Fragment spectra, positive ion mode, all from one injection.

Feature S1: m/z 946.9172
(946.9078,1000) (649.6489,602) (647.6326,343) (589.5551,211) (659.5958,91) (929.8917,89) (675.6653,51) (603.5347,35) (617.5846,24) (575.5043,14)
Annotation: Ion formula probably C61H120NO5+. RT = 11.8 min.
Peaks:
589.5551: C39H73O3+
647.6326: C43H83O3+
649.6489: C43H85O3+
675.6653: C45H87O3+
929.8917: C61H117O5+ (NH3 lost)
946.9078: C61H120NO5+ (precursor)

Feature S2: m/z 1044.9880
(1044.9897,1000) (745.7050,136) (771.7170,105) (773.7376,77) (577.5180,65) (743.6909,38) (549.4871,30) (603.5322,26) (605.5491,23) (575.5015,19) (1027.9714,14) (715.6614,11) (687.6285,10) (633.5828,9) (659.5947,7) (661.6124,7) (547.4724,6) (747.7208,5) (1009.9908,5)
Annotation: Ion formula probably C67H130NO6+. RT = 12.1 min.
Peaks:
575.5015: C37H67O4+
577.5180: C37H69O4+
603.5322: C39H71O4+
605.5491: C39H73O4+
633.5828: C41H77O4+
659.5947: C43H79O4+
661.6124: C43H81O4+
687.6285: C45H83O4+
715.6614: C47H87O4+
743.6909: C49H91O4+
745.7050: C49H93O4+
747.7208: C49H95O4+
771.7170: C51H95O4+
773.7376: C51H97O4+
1044.9897: C67H130NO6+ (precursor)

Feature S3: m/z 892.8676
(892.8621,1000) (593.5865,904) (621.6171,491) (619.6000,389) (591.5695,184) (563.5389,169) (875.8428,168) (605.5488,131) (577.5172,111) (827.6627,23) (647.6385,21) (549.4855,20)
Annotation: Ion formula probably C57H114NO5+. RT = 11.4 min.
Peaks:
563.5389: C37H71O3+
591.5695: C39H75O3+
593.5865: C39H77O3+
619.6000: C41H79O3+
621.6171: C41H81O3+
875.8428: C57H111O5+ (NH3 lost)
892.8621: C57H114NO5+ (precursor)

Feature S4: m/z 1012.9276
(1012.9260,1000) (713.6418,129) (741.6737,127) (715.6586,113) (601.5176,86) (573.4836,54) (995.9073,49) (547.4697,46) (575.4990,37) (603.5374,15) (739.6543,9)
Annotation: [M+NH4]+ of TG 62:4, C65H118O6 (rule-based lipid annotation). RT = 11.3 min.
Peaks:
573.4836: C37H65O4+
575.4990: C37H67O4+
601.5176: C39H69O4+
603.5374: C39H71O4+
713.6418: C47H85O4+
715.6586: C47H87O4+
739.6543: C49H87O4+
741.6737: C49H89O4+
1012.9260: C65H122NO6+ (precursor)

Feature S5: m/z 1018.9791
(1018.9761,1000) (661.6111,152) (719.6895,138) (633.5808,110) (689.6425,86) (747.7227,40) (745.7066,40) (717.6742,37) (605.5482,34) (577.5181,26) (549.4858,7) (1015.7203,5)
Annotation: Level 3: TG 62:1 | C65H124O6 | [M+NH4]+. RT = 12.1 min.
Peaks:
577.5181: C37H69O4+
605.5482: C39H73O4+
633.5808: C41H77O4+
661.6111: C43H81O4+
689.6425: C45H85O4+
717.6742: C47H89O4+
719.6895: C47H91O4+
745.7066: C49H93O4+
747.7227: C49H95O4+
1018.9761: C65H128NO6+ (precursor)

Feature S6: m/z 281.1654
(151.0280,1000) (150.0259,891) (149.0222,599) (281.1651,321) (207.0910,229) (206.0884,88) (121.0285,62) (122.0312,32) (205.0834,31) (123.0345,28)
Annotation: Unassigned. RT = 11.7 min

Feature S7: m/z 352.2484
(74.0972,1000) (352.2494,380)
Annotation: Composition C20H34NO4+; not identified further. Confidence 0.95. RT = 11.3 min.
Peaks:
74.0972: C4H12N+
352.2494: C20H34NO4+ (precursor)

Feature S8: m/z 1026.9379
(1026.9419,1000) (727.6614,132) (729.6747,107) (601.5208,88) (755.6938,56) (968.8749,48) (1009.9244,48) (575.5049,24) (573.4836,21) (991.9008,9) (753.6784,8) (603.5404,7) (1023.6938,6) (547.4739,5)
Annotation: Ion formula probably C66H124NO6+. RT = 11.5 min.
Peaks:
573.4836: C37H65O4+
575.5049: C37H67O4+
601.5208: C39H69O4+
727.6614: C48H87O4+
729.6747: C48H89O4+
753.6784: C50H89O4+
755.6938: C50H91O4+
968.8749: C63H116O6+•
991.9008: C66H119O5+ (H2O + NH3 lost)
1026.9419: C66H124NO6+ (precursor)

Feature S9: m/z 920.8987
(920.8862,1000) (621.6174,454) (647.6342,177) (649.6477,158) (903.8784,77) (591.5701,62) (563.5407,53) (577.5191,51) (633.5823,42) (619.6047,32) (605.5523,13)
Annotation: Ion formula probably C59H118NO5+. RT = 11.8 min.
Peaks:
563.5407: C37H71O3+
591.5701: C39H75O3+
619.6047: C41H79O3+
621.6174: C41H81O3+
647.6342: C43H83O3+
649.6477: C43H85O3+

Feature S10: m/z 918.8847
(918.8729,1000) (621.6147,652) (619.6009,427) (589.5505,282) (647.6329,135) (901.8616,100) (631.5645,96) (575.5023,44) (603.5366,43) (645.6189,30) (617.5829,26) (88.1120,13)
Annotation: Ion formula probably C59H116NO5+. RT = 11.5 min.
Peaks:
619.6009: C41H79O3+
621.6147: C41H81O3+
645.6189: C43H81O3+
647.6329: C43H83O3+
901.8616: C59H113O5+ (NH3 lost)
918.8729: C59H116NO5+ (precursor)

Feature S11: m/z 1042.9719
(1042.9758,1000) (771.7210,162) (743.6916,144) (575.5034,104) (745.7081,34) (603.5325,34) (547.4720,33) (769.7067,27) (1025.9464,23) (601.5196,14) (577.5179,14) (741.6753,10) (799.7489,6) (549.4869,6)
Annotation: Ion formula probably C67H128NO6+. RT = 11.9 min.
Peaks:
575.5034: C37H67O4+
577.5179: C37H69O4+
601.5196: C39H69O4+
603.5325: C39H71O4+
741.6753: C49H89O4+
743.6916: C49H91O4+
745.7081: C49H93O4+
769.7067: C51H93O4+
771.7210: C51H95O4+
1025.9464: C67H125O6+ (NH3 lost)
1042.9758: C67H128NO6+ (precursor)

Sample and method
Organism or sample type: Aedes albopictus
Run details: treatment: short day photoperiod (8h light:16h dark), diapause; time: 11 days post-oviposition; material: eggs; method: QTOF positive mode
Dataset: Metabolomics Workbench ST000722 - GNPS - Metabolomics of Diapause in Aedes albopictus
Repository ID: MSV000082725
